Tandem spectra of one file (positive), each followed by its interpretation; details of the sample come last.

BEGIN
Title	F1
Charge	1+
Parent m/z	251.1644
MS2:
83.0494 23 (C5H7O+)
83.0857 37 (C6H11+)
107.0858 21 (C8H11+)
109.1012 22 (C8H13+)
133.1013 19 (C10H13+)
147.1169 23 (C11H15+)
149.0962 100 (C10H13O+)
151.1119 23 (C10H15O+)
173.1330 21 (C13H17+ (C2H6O3 lost))
191.1431 31 (C13H19O+ (C2H4O2 lost))
207.1382 87 (C13H19O2+ (C2H4O lost))
209.0966 19
233.1539 42 (C15H21O2+ (H2O lost))
251.1654 86 (C15H23O3+ (precursor))
END
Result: Likely formula C15H22O3 ([M+H]+, ion C15H23O3+). Confidence 0.70. It comes off at 542 s.

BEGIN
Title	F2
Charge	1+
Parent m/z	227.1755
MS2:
83.0857 4 (C6H11+)
90.9767 5
100.1121 100 (C6H14N+)
209.0971 3
209.1653 33 (C12H21N2O+ (H2O lost))
227.1758 47 (C12H23N2O2+ (precursor))
END
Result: Ion formula C12H23N2O2+; adduct and structure open. Confidence 1.00. It comes off at 537 s.

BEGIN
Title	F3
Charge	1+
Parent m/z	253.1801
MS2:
85.0650 6 (C5H9O+)
95.0492 84 (C6H7O+)
107.0856 6 (C8H11+)
119.0856 7 (C9H11+)
121.1012 13 (C9H13+)
127.0754 100 (C7H11O2+)
145.1013 7
161.1327 6 (C12H17+ (C3H8O3 lost))
163.1119 7 (C11H15O+ (C4H10O2 lost))
179.1432 8 (C12H19O+ (C3H6O2 lost))
203.1434 8 (C14H19O+ (CH6O2 lost))
217.1590 7 (C15H21O+ (2 H2O lost))
221.1538 14 (C14H21O2+ (CH4O lost))
235.1694 7 (C15H23O2+ (H2O lost))
END
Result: Ion formula C15H25O3+; adduct and structure open. Confidence 1.00. It comes off at 544 s.

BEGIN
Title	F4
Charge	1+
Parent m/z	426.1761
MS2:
83.0493 3
111.0441 4
127.0753 3
149.0234 11 (C8H5O3+)
155.0702 45 (C8H11O3+)
193.0495 47 (C10H9O4+)
237.0758 28 (C12H13O5+)
281.1020 31 (C14H17O6+)
365.1232 8 (C18H21O8+ (C2H7NO lost))
409.1494 100 (C20H25O9+ (NH3 lost))
END
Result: Likely formula C20H24O9 ([M+NH4]+, ion C20H28NO9+). Likely class: Carboxylic acids and derivatives. Confidence 0.94. It comes off at 528 s.
Chance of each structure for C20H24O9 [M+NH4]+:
O=C1CCCCC(=O)OCCOC(=O)c2cccc(c2)C(=O)OCCOCCO1 0.10
O=C1CCCCC(=O)OCCOC(=O)c2ccccc2C(=O)OCCOCCO1 0.05
other 0.85

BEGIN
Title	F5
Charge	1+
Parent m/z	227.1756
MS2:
83.0858 4 (C6H11+)
90.9768 4
95.0857 3
100.1122 100 (C6H14N+)
117.1385 2
135.1169 2
163.1119 2
209.1656 33 (C12H21N2O+ (H2O lost))
227.1758 48 (C12H23N2O2+ (precursor))
END
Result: Ion formula C12H23N2O2+; adduct and structure open. Confidence 1.00. It comes off at 523 s.

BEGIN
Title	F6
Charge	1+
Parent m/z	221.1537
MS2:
93.0700 27 (C7H9+)
95.0492 23 (C6H7O+)
107.0856 25 (C8H11+)
109.0649 19 (C7H9O+)
119.0858 22 (C9H11+)
121.1013 23 (C9H13+)
123.0805 41 (C8H11O+ (C6H10O lost))
133.1013 17 (C10H13+ (C4H8O2 lost))
135.0804 21 (C9H11O+ (C5H10O lost))
161.1326 45 (C12H17+ (C2H4O2 lost))
163.1120 19 (C11H15O+ (C3H6O lost))
179.1429 42 (C12H19O+ (C2H2O lost))
203.1434 36 (C14H19O+ (H2O lost))
221.1537 100 (C14H21O2+ (precursor))
END
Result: Ion formula C14H21O2+; adduct and structure open. Confidence 1.00. It comes off at 537 s.

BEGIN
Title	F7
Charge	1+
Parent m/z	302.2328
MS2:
85.0650 9 (C5H9O+)
95.0493 66 (C6H7O+)
109.1014 9 (C8H13+)
119.0857 10 (C9H11+)
121.1012 16 (C9H13+)
127.0755 100 (C7H11O2+)
133.1013 8 (C10H13+)
137.0960 12 (C9H13O+)
161.1329 9 (C12H17+)
179.1432 8
203.1431 11 (C14H19O+ (C2H13NO3 lost))
221.1538 47 (C14H21O2+ (C2H11NO2 lost))
253.1805 22 (C15H25O3+ (CH7NO lost))
284.1645 13
END
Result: Likely formula C16H28O4 ([M+NH4]+, ion C16H32NO4+). Confidence 0.93. It comes off at 542 s.

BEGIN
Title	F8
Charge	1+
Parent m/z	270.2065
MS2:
95.0856 10 (C7H11+)
97.0649 8 (C6H9O+)
107.0856 8 (C8H11+)
119.0856 13 (C9H11+)
121.1012 17 (C9H13+)
133.1012 21 (C10H13+)
159.1170 14 (C12H15+)
173.1327 9 (C13H17+ (C2H11NO3 lost))
175.1483 27 (C13H19+ (C2H9NO3 lost))
179.1067 10
199.1481 16 (C15H19+ (H9NO3 lost))
217.1589 100 (C15H21O+ (2 H2O + NH3 lost))
235.1695 92 (C15H23O2+ (H2O + NH3 lost))
253.1799 26 (C15H25O3+ (NH3 lost))
END
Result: Likely formula C15H24O3 ([M+NH4]+, ion C15H28NO3+). Confidence 1.00. It comes off at 530 s.

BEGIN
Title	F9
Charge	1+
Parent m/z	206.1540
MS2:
100.0758 11 (C5H10NO+)
105.0699 2
119.0492 12 (C8H7O+ (C5H13N lost))
123.0805 3
133.0648 91 (C9H9O+ (C4H11N lost))
206.1541 100 (C13H20NO+ (precursor))
END
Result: Likely formula C13H19NO ([M+H]+, ion C13H20NO+). Likely class: Benzene and substituted derivatives. Confidence 0.99. It comes off at 538 s.

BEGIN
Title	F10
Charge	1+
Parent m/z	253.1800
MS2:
95.0857 45 (C7H11+)
107.0856 42 (C8H11+)
119.0858 47 (C9H11+)
121.1013 71 (C9H13+)
123.0807 30 (C8H11O+)
133.1012 56 (C10H13+)
159.1170 32 (C12H15+ (C3H10O3 lost))
161.1327 34 (C12H17+ (C3H8O3 lost))
175.1481 64 (C13H19+ (C2H6O3 lost))
193.1589 41 (C13H21O+ (C2H4O2 lost))
217.1589 88 (C15H21O+ (2 H2O lost))
221.1539 60 (C14H21O2+ (CH4O lost))
235.0967 41
235.1696 100 (C15H23O2+ (H2O lost))
END
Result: Ion formula C15H25O3+; adduct and structure open. Confidence 1.00. It comes off at 532 s.

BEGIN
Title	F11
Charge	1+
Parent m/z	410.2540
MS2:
107.0856 21 (C8H11+)
109.1012 32 (C8H13+)
111.0441 100 (C6H7O2+)
125.0963 33 (C8H13O+)
127.1116 20 (C8H15O+)
131.0857 21 (C10H11+)
143.1066 34 (C8H15O2+)
159.0804 21 (C11H11O+)
175.0752 20 (C11H11O2+)
239.1072 30
249.1485 35 (C15H21O3+)
311.1660 19
325.1798 29 (C21H25O3+ (CH11NO3 lost))
343.1905 45 (C21H27O4+ (CH9NO2 lost))
END
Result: Likely formula C22H32O6 ([M+NH4]+, ion C22H36NO6+). Confidence 0.98. It comes off at 525 s.

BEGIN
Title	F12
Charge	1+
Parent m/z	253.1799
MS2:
85.0649 65 (C5H9O+)
95.0492 93 (C6H7O+)
95.0856 42 (C7H11+)
107.0856 62 (C8H11+)
119.0856 41 (C9H11+)
121.1012 51 (C9H13+)
127.0754 100 (C7H11O2+)
133.1012 36 (C10H13+)
159.1169 53 (C12H15+ (C3H10O3 lost))
179.1431 49 (C12H19O+ (C3H6O2 lost))
199.1481 45 (C15H19+ (3 H2O lost))
217.1588 73 (C15H21O+ (2 H2O lost))
221.1537 44 (C14H21O2+ (CH4O lost))
235.1693 56 (C15H23O2+ (H2O lost))
END
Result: Ion formula C15H25O3+; adduct and structure open. Confidence 1.00. It comes off at 538 s.

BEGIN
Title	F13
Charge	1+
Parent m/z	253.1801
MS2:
85.0650 62 (C5H9O+)
95.0856 58 (C7H11+)
105.0699 42 (C8H9+)
107.0857 90 (C8H11+)
119.0858 57 (C9H11+)
121.1013 48 (C9H13+)
133.1016 48 (C10H13+)
159.1169 55 (C12H15+ (C3H10O3 lost))
179.1434 57 (C12H19O+ (C3H6O2 lost))
199.1482 43 (C15H19+ (3 H2O lost))
217.1589 61 (C15H21O+ (2 H2O lost))
225.0909 60
235.1696 100 (C15H23O2+ (H2O lost))
253.1820 46 (C15H25O3+ (precursor))
END
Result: Likely formula C15H24O3 ([M+H]+, ion C15H25O3+). Confidence 0.93. It comes off at 523 s.

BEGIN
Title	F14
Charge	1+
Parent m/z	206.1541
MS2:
100.0757 32 (C5H10NO+)
105.0699 2 (C8H9+)
119.0492 24 (C8H7O+ (C5H13N lost))
123.0804 1
133.0648 55 (C9H9O+ (C4H11N lost))
164.1069 1
206.1541 100 (C13H20NO+ (precursor))
END
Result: Ion formula C13H20NO+; adduct and structure open. Likely class: Benzene and substituted derivatives. Confidence 1.00. It comes off at 514 s.

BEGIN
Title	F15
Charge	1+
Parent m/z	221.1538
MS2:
107.0857 16 (C8H11+)
109.0649 27 (C7H9O+)
121.0650 15 (C8H9O+)
121.1012 15 (C9H13+)
123.0805 64 (C8H11O+ (C6H10O lost))
129.0699 43
135.0804 21 (C9H11O+ (C5H10O lost))
137.0599 78 (C8H9O2+ (C6H12 lost))
161.1325 22 (C12H17+ (C2H4O2 lost))
175.1484 16 (C13H19+ (CH2O2 lost))
179.1432 26 (C12H19O+ (C2H2O lost))
193.1594 17 (C13H21O+ (CO lost))
203.1432 22 (C14H19O+ (H2O lost))
221.1537 100 (C14H21O2+ (precursor))
END
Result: Ion formula C14H21O2+; adduct and structure open. Confidence 1.00. It comes off at 531 s.

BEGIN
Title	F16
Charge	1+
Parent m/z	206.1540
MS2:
100.0758 3 (C5H10NO+)
105.0334 1 (C7H5O+)
105.0700 1
119.0491 2 (C8H7O+ (C5H13N lost))
133.0282 1
133.0648 19 (C9H9O+ (C4H11N lost))
146.0717 1
150.0915 5 (C9H12NO+ (C4H8 lost))
161.0962 29 (C11H13O+ (C2H7N lost))
164.1067 1
188.1150 1
206.1541 100 (C13H20NO+ (precursor))
END
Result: Likely formula C13H19NO ([M+H]+, ion C13H20NO+). Confidence 0.98. It comes off at 529 s.

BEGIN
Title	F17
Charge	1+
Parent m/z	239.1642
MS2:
81.0701 11 (C6H9+)
95.0856 26 (C7H11+)
105.0336 100 (C7H5O+)
107.0856 11 (C8H11+)
109.1012 16 (C8H13+)
113.0598 47 (C6H9O2+)
121.1012 13 (C9H13+)
123.0803 14 (C8H11O+)
135.1170 13 (C10H15+)
137.1326 19 (C10H17+)
163.0755 99
165.1275 22 (C11H17O+ (C3H6O2 lost))
179.0855 29
221.1540 19 (C14H21O2+ (H2O lost))
END
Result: Ion formula C14H23O3+; adduct and structure open. Confidence 0.99. It comes off at 518 s.

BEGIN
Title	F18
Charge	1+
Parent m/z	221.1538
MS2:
95.0492 100 (C6H7O+)
105.0700 7 (C8H9+)
107.0855 7 (C8H11+)
119.0857 14 (C9H11+)
121.1012 10 (C9H13+)
133.1013 8 (C10H13+ (C4H8O2 lost))
145.1012 10 (C11H13+ (C3H8O2 lost))
161.0964 10 (C11H13O+ (C3H8O lost))
161.1327 13 (C12H17+ (C2H4O2 lost))
163.1117 13 (C11H15O+ (C3H6O lost))
175.1485 7 (C13H19+ (CH2O2 lost))
185.1327 12 (C14H17+ (2 H2O lost))
203.1435 18 (C14H19O+ (H2O lost))
221.1537 35 (C14H21O2+ (precursor))
END
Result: Ion formula C14H21O2+; adduct and structure open. Confidence 1.00. It comes off at 543 s.

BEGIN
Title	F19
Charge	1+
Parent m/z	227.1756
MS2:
83.0857 4 (C6H11+)
85.1013 3
90.9768 5
100.1122 100 (C6H14N+)
113.0962 3
117.1387 2
135.0807 3
209.1653 34 (C12H21N2O+ (H2O lost))
227.1760 49 (C12H23N2O2+ (precursor))
END
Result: Ion formula C12H23N2O2+; adduct and structure open. Confidence 1.00. It comes off at 531 s.

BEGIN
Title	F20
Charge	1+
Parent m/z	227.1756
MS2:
83.0857 5 (C6H11+)
90.9768 7
100.1122 100 (C6H14N+)
209.1653 34 (C12H21N2O+ (H2O lost))
227.1758 51 (C12H23N2O2+ (precursor))
END
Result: Ion formula C12H23N2O2+; adduct and structure open. Confidence 1.00. It comes off at 543 s.

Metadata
Source given for the study: environmental samples
Mass spectrometer: Q Exactive
Material: reef water dissolved organic matter
Setting: coral reef
Project: Moorea2021 Diel PearlJam Recharge
Keywords: Coral reefs, DOM
Repository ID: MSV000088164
